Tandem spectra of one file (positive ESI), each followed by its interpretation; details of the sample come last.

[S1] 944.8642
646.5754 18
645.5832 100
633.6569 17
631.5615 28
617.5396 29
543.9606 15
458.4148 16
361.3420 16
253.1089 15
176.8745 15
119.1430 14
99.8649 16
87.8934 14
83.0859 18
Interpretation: The ion is C60H114NO6+. Likely class: Glycerolipids.

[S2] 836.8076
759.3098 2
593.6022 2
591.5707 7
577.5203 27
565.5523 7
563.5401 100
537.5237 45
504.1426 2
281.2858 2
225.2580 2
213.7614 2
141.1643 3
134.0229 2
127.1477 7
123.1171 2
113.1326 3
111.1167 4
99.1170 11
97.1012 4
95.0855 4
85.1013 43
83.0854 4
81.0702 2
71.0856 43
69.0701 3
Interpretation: Ion C53H106NO5+, likely [M+NH4]+ of C53H102O5; structure open.

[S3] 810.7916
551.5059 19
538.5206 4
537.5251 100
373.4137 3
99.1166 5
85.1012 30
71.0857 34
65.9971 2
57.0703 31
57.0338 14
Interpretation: Ion formula probably C51H104NO5+.

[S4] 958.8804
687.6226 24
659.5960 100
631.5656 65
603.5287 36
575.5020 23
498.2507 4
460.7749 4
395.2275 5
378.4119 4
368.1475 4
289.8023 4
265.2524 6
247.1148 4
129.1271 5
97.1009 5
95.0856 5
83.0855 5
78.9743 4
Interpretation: Lipid: TG 58:3 (C61H112O6, [M+NH4]+).

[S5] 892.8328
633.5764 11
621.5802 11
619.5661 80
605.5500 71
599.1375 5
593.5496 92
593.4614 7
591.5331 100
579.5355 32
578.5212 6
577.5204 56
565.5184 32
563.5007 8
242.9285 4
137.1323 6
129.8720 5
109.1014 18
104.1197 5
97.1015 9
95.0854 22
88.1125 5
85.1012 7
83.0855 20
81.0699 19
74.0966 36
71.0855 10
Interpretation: The ion is C56H110NO6+.

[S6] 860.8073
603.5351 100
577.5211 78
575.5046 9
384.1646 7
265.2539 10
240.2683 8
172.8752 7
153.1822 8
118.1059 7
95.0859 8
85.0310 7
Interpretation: Ion C55H106NO5+, likely [M+NH4]+ of C55H102O5; structure open. Likely class: Glycerolipids.

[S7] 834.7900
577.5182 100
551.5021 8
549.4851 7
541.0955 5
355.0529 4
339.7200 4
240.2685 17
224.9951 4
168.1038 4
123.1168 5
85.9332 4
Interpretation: Ion formula probably C53H104NO5+.

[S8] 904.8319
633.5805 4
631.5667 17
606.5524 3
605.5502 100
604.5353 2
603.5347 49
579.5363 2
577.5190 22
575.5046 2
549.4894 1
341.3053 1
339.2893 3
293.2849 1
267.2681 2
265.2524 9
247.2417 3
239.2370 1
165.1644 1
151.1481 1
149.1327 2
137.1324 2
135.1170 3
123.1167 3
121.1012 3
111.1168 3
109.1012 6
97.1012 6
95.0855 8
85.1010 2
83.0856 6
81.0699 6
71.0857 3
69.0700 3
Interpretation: [M+NH4]+ of TG 54:2, C57H106O6 (rule-based lipid annotation).

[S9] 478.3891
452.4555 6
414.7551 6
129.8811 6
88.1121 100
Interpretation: The ion is C29H52NO4+.

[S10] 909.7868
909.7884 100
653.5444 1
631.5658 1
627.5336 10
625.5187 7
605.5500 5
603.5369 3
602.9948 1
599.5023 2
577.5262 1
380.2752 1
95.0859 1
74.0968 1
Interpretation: Ion formula probably C57H106NaO6+.

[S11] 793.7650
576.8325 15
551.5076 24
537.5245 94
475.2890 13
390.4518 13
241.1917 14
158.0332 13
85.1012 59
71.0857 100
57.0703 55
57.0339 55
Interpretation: Ion C51H101O5+, likely [M+H]+ of C51H100O5; structure open.

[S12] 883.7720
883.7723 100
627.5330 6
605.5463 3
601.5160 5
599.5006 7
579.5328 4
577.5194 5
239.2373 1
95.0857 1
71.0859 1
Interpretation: Ion C55H104NaO6+, likely [M+Na]+ of C55H104O6; structure open. Likely class: Glycerolipids.

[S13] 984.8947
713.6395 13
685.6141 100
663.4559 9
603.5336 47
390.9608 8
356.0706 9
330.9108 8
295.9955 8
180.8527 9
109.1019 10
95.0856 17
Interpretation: Lipid: TG 60:4 (C63H114O6, [M+NH4]+).

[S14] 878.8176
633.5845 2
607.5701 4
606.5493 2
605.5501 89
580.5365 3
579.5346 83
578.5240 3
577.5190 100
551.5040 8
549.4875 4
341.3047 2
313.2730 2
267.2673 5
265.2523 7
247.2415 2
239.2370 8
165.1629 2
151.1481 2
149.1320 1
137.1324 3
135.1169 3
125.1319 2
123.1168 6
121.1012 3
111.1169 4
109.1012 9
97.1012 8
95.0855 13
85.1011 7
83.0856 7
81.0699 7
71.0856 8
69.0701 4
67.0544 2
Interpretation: [M+NH4]+ of TG 52:1, C55H104O6 (rule-based lipid annotation).

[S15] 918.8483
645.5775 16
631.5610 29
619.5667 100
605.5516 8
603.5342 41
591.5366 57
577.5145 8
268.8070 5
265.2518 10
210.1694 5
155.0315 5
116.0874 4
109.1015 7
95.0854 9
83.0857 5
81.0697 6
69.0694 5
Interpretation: [M+NH4]+ of TG 55:2, C58H108O6 (rule-based lipid annotation).

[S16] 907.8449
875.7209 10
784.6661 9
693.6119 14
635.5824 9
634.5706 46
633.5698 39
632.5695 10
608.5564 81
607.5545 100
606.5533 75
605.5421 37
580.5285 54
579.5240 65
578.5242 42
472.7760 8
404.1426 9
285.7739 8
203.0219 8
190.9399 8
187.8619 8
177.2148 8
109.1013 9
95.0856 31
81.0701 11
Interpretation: The ion is C56H111N2O6+. Another ion of the same compound would help confirm this.

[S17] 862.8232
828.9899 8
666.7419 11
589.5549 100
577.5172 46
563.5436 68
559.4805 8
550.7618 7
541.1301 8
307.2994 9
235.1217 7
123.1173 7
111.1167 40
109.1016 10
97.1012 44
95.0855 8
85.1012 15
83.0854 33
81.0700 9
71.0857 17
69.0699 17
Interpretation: Ion C55H108NO5+, likely [M+NH4]+ of C55H104O5; structure open.

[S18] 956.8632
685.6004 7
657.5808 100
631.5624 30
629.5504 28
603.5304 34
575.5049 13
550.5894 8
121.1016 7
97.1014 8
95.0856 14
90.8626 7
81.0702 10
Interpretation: Level 3: TG 58:4 | C61H110O6 | [M+NH4]+.

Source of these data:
Organism: Homo sapiens
Instrument: Thermo Q Exactive Orbitrap
Study design: Lipidomics of prostate cancer 22Rv1 cells comparing control with two CRISPR knockouts of THEM6, a gene linked to treatment resistance and lipid homeostasis. Each cell line was extracted in three biological replicates with three technical injections each.
Sample: strain: 22Rv1; genotype: THEM6 knockout 1 (CRISPR); material: prostate cancer cells; extract: butanol-methanol 1:1; chromatography: Reversed phase; Acquity CSH C18 (100 x 2.1mm, 1.7um)
Dataset: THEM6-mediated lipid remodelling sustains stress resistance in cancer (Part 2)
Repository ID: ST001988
